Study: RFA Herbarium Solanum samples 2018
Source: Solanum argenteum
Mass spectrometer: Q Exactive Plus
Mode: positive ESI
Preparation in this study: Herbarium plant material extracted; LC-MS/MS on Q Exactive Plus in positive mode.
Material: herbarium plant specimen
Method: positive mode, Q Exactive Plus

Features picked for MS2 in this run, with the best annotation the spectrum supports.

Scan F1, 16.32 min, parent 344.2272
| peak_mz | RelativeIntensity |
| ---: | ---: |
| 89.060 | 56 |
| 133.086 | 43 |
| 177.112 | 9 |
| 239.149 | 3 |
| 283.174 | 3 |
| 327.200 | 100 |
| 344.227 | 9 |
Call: C14H30O8, seen as [M+NH4]+; assigned to heptaethylene glycol, OCCOCCOCCOCCOCCOCCOCCO. (p = 0.94).
Assigned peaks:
  89.060 C4H9O2+ (*CCOCCO)
  133.086 C6H13O3+ (*CCOCCOCCO)
  177.112 C8H17O4+ (*CCOCCOCCOCCO)
  327.200 C14H31O8+ (loss of NH3)
  344.227 C14H34NO8+ (precursor)
Structure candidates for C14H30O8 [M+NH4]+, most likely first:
  heptaethylene glycol, OCCOCCOCCOCCOCCOCCOCCO (0.94)
  none of these (0.06)

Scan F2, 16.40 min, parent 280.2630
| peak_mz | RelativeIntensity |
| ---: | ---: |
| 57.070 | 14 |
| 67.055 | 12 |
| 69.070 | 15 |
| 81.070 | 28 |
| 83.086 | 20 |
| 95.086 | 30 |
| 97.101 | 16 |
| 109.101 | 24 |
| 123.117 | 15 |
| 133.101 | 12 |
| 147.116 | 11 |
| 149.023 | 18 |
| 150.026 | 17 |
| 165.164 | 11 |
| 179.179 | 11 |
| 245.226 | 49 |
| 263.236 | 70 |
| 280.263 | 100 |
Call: Composition C18H34NO+; not identified further. (p = 1.00).
Assigned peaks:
  57.070 C4H9+
  67.055 C5H7+
  69.070 C5H9+
  81.070 C6H9+
  83.086 C6H11+
  95.086 C7H11+
  97.101 C7H13+
  109.101 C8H13+
  123.117 C9H15+
  133.101 C10H13+
  147.116 C11H15+
  165.164 C12H21+
  179.179 C13H23+
  245.226 C18H29+ (loss of H2O + NH3)
  263.236 C18H31O+ (loss of NH3)
  280.263 C18H34NO+ (precursor)

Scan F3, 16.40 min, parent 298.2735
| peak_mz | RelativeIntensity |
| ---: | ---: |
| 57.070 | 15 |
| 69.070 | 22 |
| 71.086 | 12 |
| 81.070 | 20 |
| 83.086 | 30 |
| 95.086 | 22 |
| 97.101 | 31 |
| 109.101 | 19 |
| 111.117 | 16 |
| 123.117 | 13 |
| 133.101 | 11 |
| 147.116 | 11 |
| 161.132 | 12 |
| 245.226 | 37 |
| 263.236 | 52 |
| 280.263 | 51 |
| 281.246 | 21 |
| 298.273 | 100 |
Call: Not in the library, but it fragments like FA 18:2 offset by +17.0265 = +H3N. Ion formula C18H36NO2+. Likely change: ammonia added, most simply the ammonium adduct of the same compound. The scaffold is a hypothesis.
Assigned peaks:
  57.070 C4H9+
  69.070 C5H9+
  71.086 C5H11+
  81.070 C6H9+
  83.086 C6H11+
  95.086 C7H11+
  97.101 C7H13+
  109.101 C8H13+
  111.117 C8H15+
  123.117 C9H15+
  133.101 C10H13+
  147.116 C11H15+
  161.132 C12H17+
  245.226 C18H29+ (loss of 2 H2O + NH3)
  263.236 C18H31O+ (loss of H2O + NH3)
  280.263 C18H34NO+ (loss of H2O)
  298.273 C18H36NO2+ (precursor)

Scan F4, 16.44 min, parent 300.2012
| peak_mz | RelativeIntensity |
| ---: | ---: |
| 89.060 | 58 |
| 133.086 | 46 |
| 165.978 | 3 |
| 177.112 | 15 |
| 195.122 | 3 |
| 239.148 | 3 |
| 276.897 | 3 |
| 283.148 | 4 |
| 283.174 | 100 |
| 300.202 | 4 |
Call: C12H26O7, seen as [M+NH4]+; assigned to Hexaethylene glycol, OCCOCCOCCOCCOCCOCCO. Likely class: Organooxygen compounds. (p = 0.93).
Assigned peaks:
  89.060 C4H9O2+ (*CCOCCO)
  133.086 C6H13O3+ (*CCOCCOCCO)
  283.174 C12H27O7+ (loss of NH3)
  300.202 C12H30NO7+ (precursor)
Structure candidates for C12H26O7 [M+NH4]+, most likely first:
  Hexaethylene glycol, OCCOCCOCCOCCOCCOCCO (0.93)
  none of these (0.07)

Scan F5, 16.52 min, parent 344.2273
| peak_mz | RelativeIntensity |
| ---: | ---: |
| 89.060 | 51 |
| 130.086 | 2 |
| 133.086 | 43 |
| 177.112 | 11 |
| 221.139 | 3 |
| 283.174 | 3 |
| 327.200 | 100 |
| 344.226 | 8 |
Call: C14H30O8, seen as [M+NH4]+; assigned to heptaethylene glycol, OCCOCCOCCOCCOCCOCCOCCO. Likely class: Organooxygen compounds. (p = 0.94).
Assigned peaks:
  89.060 C4H9O2+ (*CCOCCO)
  133.086 C6H13O3+ (*CCOCCOCCO)
  177.112 C8H17O4+ (*CCOCCOCCOCCO)
  327.200 C14H31O8+ (loss of NH3)
  344.226 C14H34NO8+ (precursor)
Structure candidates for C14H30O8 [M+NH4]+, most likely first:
  heptaethylene glycol, OCCOCCOCCOCCOCCOCCOCCO (0.94)
  none of these (0.06)

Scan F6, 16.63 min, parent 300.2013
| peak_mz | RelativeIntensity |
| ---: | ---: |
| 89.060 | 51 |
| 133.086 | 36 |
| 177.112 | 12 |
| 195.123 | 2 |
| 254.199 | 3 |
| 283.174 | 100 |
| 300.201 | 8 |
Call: C12H26O7, seen as [M+NH4]+; assigned to Hexaethylene glycol, OCCOCCOCCOCCOCCOCCO. (p = 0.93).
Assigned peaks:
  89.060 C4H9O2+ (*CCOCCO)
  133.086 C6H13O3+ (*CCOCCOCCO)
  283.174 C12H27O7+ (loss of NH3)
  300.201 C12H30NO7+ (precursor)
Structure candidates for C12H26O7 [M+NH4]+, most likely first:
  Hexaethylene glycol, OCCOCCOCCOCCOCCOCCO (0.93)
  none of these (0.07)

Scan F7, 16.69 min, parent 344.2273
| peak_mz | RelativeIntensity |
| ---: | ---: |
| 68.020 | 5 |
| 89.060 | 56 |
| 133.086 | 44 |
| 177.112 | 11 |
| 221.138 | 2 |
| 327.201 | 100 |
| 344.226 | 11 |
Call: C14H30O8, seen as [M+NH4]+; assigned to heptaethylene glycol, OCCOCCOCCOCCOCCOCCOCCO. Likely class: Organooxygen compounds. (p = 0.94).
Assigned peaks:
  89.060 C4H9O2+ (*CCOCCO)
  133.086 C6H13O3+ (*CCOCCOCCO)
  177.112 C8H17O4+ (*CCOCCOCCOCCO)
  327.201 C14H31O8+ (loss of NH3)
  344.226 C14H34NO8+ (precursor)
Structure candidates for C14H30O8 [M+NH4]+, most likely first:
  heptaethylene glycol, OCCOCCOCCOCCOCCOCCOCCO (0.94)
  none of these (0.06)

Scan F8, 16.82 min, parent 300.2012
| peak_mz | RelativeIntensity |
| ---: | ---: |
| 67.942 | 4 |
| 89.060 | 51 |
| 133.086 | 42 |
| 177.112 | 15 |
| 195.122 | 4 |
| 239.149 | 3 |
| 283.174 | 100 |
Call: C12H26O7, seen as [M+NH4]+; assigned to Hexaethylene glycol, OCCOCCOCCOCCOCCOCCO. Likely class: Organooxygen compounds. (p = 0.93).
Assigned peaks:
  89.060 C4H9O2+ (*CCOCCO)
  133.086 C6H13O3+ (*CCOCCOCCO)
  283.174 C12H27O7+ (loss of NH3)
Structure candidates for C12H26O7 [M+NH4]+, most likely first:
  Hexaethylene glycol, OCCOCCOCCOCCOCCOCCO (0.93)
  none of these (0.07)

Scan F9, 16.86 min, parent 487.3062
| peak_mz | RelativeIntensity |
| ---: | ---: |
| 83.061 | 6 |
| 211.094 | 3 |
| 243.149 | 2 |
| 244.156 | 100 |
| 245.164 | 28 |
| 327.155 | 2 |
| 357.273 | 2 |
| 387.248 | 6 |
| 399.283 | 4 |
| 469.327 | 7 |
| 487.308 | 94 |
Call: Unassigned.

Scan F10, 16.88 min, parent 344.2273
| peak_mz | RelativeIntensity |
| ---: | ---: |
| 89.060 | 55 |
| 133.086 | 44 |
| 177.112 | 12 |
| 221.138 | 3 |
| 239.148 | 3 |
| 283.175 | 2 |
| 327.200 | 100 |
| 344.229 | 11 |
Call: C14H30O8, seen as [M+NH4]+; assigned to heptaethylene glycol, OCCOCCOCCOCCOCCOCCOCCO. (p = 0.94).
Assigned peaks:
  89.060 C4H9O2+ (*CCOCCO)
  133.086 C6H13O3+ (*CCOCCOCCO)
  177.112 C8H17O4+ (*CCOCCOCCOCCO)
  327.200 C14H31O8+ (loss of NH3)
  344.229 C14H34NO8+ (precursor)
Structure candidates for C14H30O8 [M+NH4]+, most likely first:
  heptaethylene glycol, OCCOCCOCCOCCOCCOCCOCCO (0.94)
  none of these (0.06)

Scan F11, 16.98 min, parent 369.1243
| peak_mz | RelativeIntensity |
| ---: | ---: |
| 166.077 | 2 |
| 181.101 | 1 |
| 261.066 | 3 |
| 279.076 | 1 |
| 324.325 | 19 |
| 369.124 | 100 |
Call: Unknown.

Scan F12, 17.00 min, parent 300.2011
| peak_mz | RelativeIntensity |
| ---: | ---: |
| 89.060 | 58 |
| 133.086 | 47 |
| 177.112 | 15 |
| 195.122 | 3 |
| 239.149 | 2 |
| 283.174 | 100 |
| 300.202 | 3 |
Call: C12H26O7, seen as [M+NH4]+; assigned to Hexaethylene glycol, OCCOCCOCCOCCOCCOCCO. (p = 0.94).
Assigned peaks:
  89.060 C4H9O2+ (*CCOCCO)
  133.086 C6H13O3+ (*CCOCCOCCO)
  283.174 C12H27O7+ (loss of NH3)
  300.202 C12H30NO7+ (precursor)
Structure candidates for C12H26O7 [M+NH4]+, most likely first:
  Hexaethylene glycol, OCCOCCOCCOCCOCCOCCO (0.94)
  none of these (0.06)
